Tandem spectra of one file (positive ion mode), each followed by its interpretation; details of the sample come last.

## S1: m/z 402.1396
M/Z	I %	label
257.080	24
275.091	34
293.100	24
303.087	51	C16H15O6+ (loss of CH9NO4)
321.098	67	C16H17O7+ (loss of CH7NO3)
331.081	29	C17H15O7+ (loss of H9NO3)
339.108	38	C16H19O8+ (loss of CH5NO2)
349.092	65	C17H17O8+ (loss of 2 H2O + NH3)
367.103	100	C17H19O9+ (loss of H2O + NH3)
385.112	43
Interpretation: Likely formula C17H20O10 ([M+NH4]+, ion C17H24NO10+). Confidence 0.99. RT = 110 s

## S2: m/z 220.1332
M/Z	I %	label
83.050	2	C5H7O+
111.045	6	C6H7O2+
113.060	10	C6H9O2+
118.086	4	C5H12NO2+
128.071	6	C6H10NO2+ (loss of C7H8)
170.081	6
174.127	2
188.092	3
202.123	3	C13H16NO+ (loss of H2O)
220.133	100	C13H18NO2+ (precursor)
Interpretation: Ion formula C13H18NO2+; adduct and structure open. Confidence 0.98. RT = 111 s

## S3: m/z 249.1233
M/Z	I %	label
144.081	10	C10H10N+
158.096	16	C11H12N+ (loss of C2H5NO3)
172.099	14	C11H12N2+•
187.123	54	C12H15N2+ (loss of CH2O3)
202.086	12	C12H12NO2+ (loss of CH5NO)
203.120	3	C12H15N2O+ (loss of CH2O2)
213.102	9	C13H13N2O+ (loss of 2 H2O)
231.113	29	C13H15N2O2+ (loss of H2O)
231.147	3
249.124	100	C13H17N2O3+ (precursor)
Interpretation: Ion formula C13H17N2O3+; adduct and structure open. Confidence 1.00. RT = 111 s

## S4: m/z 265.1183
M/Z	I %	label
174.079	2
203.119	2	C12H15N2O+ (loss of CH2O3)
219.115	4
220.097	3
221.129	3	C12H17N2O2+ (loss of CO2)
229.098	6	C13H13N2O2+ (loss of 2 H2O)
247.108	29	C13H15N2O3+ (loss of H2O)
247.146	5
248.092	3	C13H14NO4+ (loss of NH3)
265.120	100	C13H17N2O4+ (precursor)
Interpretation: Ion formula C13H17N2O4+; adduct and structure open. Confidence 0.99. RT = 112 s

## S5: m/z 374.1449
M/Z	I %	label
247.097	29	C14H15O4+
275.092	62	C15H15O5+ (loss of CH9NO4)
293.066	33	C14H13O7+ (loss of C2H11NO2)
293.102	66	C15H17O6+ (loss of CH7NO3)
303.086	30	C16H15O6+ (loss of H9NO3)
311.113	31	C15H19O7+ (loss of CH5NO2)
321.097	89	C16H17O7+ (loss of 2 H2O + NH3)
339.071	61
339.108	100	C16H19O8+ (loss of H2O + NH3)
357.119	41	C16H21O9+ (loss of NH3)
Interpretation: Likely formula C16H20O9 ([M+NH4]+, ion C16H24NO9+). Confidence 0.97. RT = 114 s

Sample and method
Source given for the study: environmental samples
MS platform: Q Exactive
Preparation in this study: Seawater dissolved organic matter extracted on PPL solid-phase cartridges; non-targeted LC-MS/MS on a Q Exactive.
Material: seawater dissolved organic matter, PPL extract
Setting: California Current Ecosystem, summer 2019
Extract: PPL solid-phase extraction
Study: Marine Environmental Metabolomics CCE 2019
